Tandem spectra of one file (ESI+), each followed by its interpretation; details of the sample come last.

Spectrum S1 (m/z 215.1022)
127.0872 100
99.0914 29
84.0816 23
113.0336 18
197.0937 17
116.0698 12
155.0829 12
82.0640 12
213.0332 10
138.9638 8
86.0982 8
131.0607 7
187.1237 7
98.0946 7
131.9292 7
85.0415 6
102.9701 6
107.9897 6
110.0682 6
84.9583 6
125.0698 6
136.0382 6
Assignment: The ion is C9H15N2O4+. RT = 82 s.
Assigned peaks: 84.0816 C5H10N+; 99.0914 C5H11N2+; 113.0336 C4H5N2O2+; 116.0698 C5H10NO2+; 127.0872 C6H11N2O+; 131.0607 C8H7N2+

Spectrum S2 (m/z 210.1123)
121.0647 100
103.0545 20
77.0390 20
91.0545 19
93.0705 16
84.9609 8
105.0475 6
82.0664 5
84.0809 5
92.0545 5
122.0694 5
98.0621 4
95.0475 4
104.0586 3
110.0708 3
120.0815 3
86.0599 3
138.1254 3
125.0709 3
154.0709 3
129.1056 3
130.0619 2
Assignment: The ion is C11H16NO3+. RT = 71 s.
Assigned peaks: 77.0390 C6H5+; 84.0809 C5H10N+; 91.0545 C7H7+; 93.0705 C7H9+; 103.0545 C8H7+; 121.0647 C8H9O+

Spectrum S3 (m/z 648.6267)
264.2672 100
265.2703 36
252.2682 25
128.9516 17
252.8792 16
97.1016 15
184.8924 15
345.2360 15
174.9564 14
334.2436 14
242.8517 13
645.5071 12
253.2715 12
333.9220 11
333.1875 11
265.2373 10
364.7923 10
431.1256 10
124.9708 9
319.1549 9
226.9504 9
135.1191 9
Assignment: ceramide; Cer 18:1;O2/24:1; C42H81NO3; [M+H]+. RT = 398 s.
Assigned peaks: 97.1016 C7H13+; 252.2682 C17H34N+; 264.2672 C18H34N+

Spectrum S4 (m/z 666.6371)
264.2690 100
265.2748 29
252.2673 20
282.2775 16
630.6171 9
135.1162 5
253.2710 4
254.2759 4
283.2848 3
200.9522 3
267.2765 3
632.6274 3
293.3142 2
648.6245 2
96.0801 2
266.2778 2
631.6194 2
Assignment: C42H84NO4+; most likely C42H83NO4 as [M+H]+. No structure assigned. Class: Sphingolipids. RT = 395 s.
Assigned peaks: 135.1162 C10H15+; 252.2673 C17H34N+; 264.2690 C18H34N+; 282.2775 C18H36NO+; 630.6171 C42H80NO2+

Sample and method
Organism: Cutibacterium acnes
Mass spectrometer: maXis
Preparation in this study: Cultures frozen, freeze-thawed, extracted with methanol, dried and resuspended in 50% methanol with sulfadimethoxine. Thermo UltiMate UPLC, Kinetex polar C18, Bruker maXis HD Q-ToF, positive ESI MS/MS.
Strain: Propionibacterium acnes HL025PA2
Medium: fecal culture medium with bile salts
Extract: methanol
Material: bacterial culture
Time: 72 h anaerobic incubation
Method: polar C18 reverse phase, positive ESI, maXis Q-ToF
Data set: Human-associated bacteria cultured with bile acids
